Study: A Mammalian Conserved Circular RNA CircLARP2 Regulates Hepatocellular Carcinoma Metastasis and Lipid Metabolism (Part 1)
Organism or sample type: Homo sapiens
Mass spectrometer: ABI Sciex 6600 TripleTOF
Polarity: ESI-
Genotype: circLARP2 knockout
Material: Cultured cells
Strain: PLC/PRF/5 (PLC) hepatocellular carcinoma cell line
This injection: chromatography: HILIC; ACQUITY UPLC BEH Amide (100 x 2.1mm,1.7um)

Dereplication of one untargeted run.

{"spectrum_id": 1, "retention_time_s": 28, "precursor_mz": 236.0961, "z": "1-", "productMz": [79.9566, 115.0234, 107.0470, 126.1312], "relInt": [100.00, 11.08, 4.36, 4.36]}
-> C9H18NO4S-; most likely C9H19NO4S as [M-H]-. No structure assigned. Confidence 0.97.
Candidates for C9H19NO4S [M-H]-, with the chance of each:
- 11% (dibutylamino)-oxomethanesulfonic acid, CCCCN(CCCC)C(=O)S(=O)(=O)O
- 89% none of these
Annotated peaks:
- 115.0234: C5H7OS-

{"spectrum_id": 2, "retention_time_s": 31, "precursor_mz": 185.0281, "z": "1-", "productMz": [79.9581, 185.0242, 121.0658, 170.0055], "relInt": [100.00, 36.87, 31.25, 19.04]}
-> C8H9O3S-; most likely C8H10O3S as [M-H]-. No structure assigned. Class: Benzene and substituted derivatives. Confidence 0.91.
Candidates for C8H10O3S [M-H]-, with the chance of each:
- 38% 2-ethylbenzenesulfonic acid, CCc1ccccc1S(=O)(=O)O
- 13% 4-ethylphenylsulfonic acid, CCc1ccc(S(=O)(=O)O)cc1
- 49% none of these
Annotated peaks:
- 121.0658: C8H9O-

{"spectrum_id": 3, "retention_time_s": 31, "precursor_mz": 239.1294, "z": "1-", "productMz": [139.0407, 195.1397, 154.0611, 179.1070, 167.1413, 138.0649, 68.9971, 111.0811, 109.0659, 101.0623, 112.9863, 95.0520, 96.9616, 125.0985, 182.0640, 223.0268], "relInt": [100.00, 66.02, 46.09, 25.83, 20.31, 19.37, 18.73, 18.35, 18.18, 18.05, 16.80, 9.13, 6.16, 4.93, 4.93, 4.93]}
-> Ion formula C13H19O4-; adduct and structure open. Confidence 0.97.
Annotated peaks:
- 195.1397: C12H19O2-
- 179.1070: C11H15O2-
- 139.0407: C7H7O3-
- 125.0985: C8H13O-
- 112.9863: C4HO4-
- 111.0811: C7H11O-
- 109.0659: C7H9O-
- 101.0623: C5H9O2-
- 68.9971: C3HO2-

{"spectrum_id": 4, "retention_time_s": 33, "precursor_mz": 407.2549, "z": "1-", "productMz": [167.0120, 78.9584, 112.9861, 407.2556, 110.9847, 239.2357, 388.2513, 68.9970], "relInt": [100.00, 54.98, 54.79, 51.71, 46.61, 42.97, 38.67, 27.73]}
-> Ion formula C20H40O6P-; adduct and structure open. Confidence 0.95.
Annotated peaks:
- 407.2556: C20H40O6P- (precursor)
- 239.2357: C16H31O-
- 110.9847: CH4O4P-
- 78.9584: O3P-
- 68.9970: C3HO2-

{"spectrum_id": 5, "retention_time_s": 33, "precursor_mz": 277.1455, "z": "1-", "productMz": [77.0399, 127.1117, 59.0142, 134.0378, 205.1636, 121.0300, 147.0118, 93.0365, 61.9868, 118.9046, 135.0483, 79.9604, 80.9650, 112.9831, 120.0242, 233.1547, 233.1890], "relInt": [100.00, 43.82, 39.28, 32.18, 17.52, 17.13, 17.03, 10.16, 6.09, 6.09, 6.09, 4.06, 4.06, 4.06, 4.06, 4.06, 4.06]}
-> C16H21O4-; most likely C16H22O4 as [M-H]-. No structure assigned. Class: Benzene and substituted derivatives. Confidence 0.98.
Candidates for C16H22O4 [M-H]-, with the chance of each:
- 19% Octyl hydrogen phthalate, CCCCCCCCOC(=O)c1ccccc1C(=O)O
- 9% MEHP, CCCCC(CC)COC(=O)c1ccccc1C(=O)O
- 72% none of these
Annotated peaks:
- 233.1547: C15H21O2-
- 127.1117: C8H15O-
- 121.0300: C7H5O2-
- 77.0399: C6H5-
- 59.0142: C2H3O2-

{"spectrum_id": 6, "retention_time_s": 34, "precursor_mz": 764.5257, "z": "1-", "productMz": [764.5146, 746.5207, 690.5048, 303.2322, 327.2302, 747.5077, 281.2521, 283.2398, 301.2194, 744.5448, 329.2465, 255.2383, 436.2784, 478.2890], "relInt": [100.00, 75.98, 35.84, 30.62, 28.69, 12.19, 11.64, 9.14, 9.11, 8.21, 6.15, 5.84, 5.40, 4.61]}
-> [M-H]- of PE 18:1_20:4, C43H76NO8P (rule-based lipid annotation).
Annotated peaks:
- 764.5146: C43H75NO8P- (precursor)
- 478.2890: C23H45NO7P-
- 436.2784: C21H43NO6P-
- 329.2465: C22H33O2-
- 303.2322: C20H31O2-
- 301.2194: C20H29O2-
- 283.2398: C21H31-

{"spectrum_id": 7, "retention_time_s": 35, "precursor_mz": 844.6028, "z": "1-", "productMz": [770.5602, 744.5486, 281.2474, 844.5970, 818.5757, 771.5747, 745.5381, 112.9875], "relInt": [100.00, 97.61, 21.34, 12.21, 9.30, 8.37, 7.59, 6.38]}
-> Level 3: PC 18:1_18:1 | C44H84NO8P | [M+CH3COO]-.
Annotated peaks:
- 844.5970: C46H87NO10P- (precursor)
- 745.5381: C41H78O9P-
- 281.2474: C18H33O2-
- 112.9875: C4HO4-

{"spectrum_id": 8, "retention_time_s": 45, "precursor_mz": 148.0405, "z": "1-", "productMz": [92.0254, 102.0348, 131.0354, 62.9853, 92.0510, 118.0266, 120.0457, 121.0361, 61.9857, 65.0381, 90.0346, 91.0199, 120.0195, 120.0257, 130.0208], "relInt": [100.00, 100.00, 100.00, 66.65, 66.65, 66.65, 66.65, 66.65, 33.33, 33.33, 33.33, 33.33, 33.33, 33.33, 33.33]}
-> Ion formula C8H6NO2-; adduct and structure open. Confidence 0.99.
Annotated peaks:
- 120.0457: C7H6NO-
- 102.0348: C7H4N-
- 92.0510: C6H6N-
- 90.0346: C6H4N-
- 65.0381: C5H5-

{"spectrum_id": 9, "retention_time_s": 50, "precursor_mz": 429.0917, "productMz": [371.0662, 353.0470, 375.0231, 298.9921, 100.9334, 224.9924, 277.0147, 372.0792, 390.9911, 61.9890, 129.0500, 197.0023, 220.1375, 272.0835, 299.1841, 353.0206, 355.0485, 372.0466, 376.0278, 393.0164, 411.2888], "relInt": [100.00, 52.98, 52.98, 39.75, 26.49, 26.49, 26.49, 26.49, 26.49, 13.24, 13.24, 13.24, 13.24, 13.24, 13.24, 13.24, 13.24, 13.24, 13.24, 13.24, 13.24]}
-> Not annotated.

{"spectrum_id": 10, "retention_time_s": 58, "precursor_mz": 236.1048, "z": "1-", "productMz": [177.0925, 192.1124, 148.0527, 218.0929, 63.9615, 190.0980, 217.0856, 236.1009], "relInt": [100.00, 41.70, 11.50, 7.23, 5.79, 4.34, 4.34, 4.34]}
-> Precursor ion composition C11H14N3O3-; no structure assigned.
Annotated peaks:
- 218.0929: C11H12N3O2-
- 192.1124: C10H14N3O-
- 190.0980: C10H12N3O-

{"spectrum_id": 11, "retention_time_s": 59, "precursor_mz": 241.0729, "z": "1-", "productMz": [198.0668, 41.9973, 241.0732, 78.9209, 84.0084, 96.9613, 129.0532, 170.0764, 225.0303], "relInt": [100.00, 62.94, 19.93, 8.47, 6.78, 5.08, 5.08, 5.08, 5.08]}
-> Ion formula C12H9N4O2-; adduct and structure open. Class: Pteridines and derivatives. Confidence 1.00.
Annotated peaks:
- 241.0732: C12H9N4O2- (precursor)
- 198.0668: C11H8N3O-
- 84.0084: C3H2NO2-
- 41.9973: CNO-

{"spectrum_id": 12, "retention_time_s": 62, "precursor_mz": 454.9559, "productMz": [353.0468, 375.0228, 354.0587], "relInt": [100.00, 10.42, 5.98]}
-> Unassigned.

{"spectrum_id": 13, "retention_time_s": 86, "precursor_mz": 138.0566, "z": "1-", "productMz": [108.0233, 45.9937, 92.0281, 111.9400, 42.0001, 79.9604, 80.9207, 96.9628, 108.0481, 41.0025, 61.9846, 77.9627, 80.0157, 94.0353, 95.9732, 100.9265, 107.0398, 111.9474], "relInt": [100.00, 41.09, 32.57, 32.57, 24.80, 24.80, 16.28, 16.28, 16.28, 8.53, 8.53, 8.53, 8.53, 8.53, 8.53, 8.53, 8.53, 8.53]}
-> Ion formula C7H8NO2-; adduct and structure open. Possibly formed in the source. Confidence 0.96.
Annotated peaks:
- 80.0157: C4H2NO-
- 42.0001: CNO-
- 41.0025: C2HO-

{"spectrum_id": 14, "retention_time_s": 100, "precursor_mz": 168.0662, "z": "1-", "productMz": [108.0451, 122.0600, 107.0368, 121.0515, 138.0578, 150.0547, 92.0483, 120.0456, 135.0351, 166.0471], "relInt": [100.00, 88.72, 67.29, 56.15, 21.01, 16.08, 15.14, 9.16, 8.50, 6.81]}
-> [M-H]-, C8H11NO3, Cc1ncc(CO)c(CO)c1O, pyridoxine [level 2]. Compound class: Organoheterocyclic compounds > Pyridines and derivatives.
Annotated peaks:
- 150.0547: C8H8NO2-
- 122.0600: C7H8NO-
- 120.0456: C7H6NO-
- 108.0451: C6H6NO-

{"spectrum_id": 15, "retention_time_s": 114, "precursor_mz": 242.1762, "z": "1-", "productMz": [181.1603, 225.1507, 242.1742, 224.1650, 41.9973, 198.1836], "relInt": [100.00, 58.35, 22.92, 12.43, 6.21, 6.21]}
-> Ion formula C13H24NO3-; adduct and structure open. Class: Fatty Acyls. Confidence 1.00.
Annotated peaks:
- 242.1742: C13H24NO3- (precursor)
- 225.1507: C13H21O3-
- 224.1650: C13H22NO2-
- 181.1603: C12H21O-
- 41.9973: CNO-

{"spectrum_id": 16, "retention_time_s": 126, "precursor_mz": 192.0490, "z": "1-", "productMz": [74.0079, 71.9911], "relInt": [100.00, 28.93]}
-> C10H10NOS-; most likely C10H11NOS as [M-H]-. No structure assigned. Class: Benzene and substituted derivatives. Confidence 0.95.
Candidates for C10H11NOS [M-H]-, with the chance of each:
- 20% N-ethanethioyl-2-phenylacetamide, CC(=S)NC(=O)Cc1ccccc1
- 10% O=C(Cc1ccccc1)NC=CS (in silico)
- 70% none of these
Annotated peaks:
- 74.0079: C2H4NS-
- 71.9911: C2H2NS-

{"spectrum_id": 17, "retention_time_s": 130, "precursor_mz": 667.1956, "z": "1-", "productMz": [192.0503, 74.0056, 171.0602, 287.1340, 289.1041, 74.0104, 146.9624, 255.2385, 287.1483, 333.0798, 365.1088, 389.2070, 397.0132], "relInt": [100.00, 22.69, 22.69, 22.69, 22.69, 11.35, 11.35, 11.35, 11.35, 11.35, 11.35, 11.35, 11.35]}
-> Ion formula C32H35N4O8S2-; adduct and structure open. Class: Peptidomimetics. Confidence 0.98.
Candidates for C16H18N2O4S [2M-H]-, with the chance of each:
- 30% Penicillin G, CC1(C)SC2C(NC(=O)Cc3ccccc3)C(=O)N2C1C(=O)O
- 3% benzylpenillic acid, CC1(C)SC2C(C(=O)O)N=C(Cc3ccccc3)N2C1C(=O)O
- 67% none of these
Annotated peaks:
- 74.0056: C2H4NS-

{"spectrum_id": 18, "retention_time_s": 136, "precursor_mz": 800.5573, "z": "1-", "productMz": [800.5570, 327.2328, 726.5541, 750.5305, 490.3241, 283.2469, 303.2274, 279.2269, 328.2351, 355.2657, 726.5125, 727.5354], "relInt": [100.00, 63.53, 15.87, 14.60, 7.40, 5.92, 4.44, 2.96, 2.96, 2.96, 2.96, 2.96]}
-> Ion formula C47H79NO7P-; adduct and structure open. Class: Glycerophospholipids. Confidence 0.93.
Annotated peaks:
- 800.5570: C47H79NO7P- (precursor)
- 726.5541: C45H77NO4P-
- 355.2657: C24H35O2-
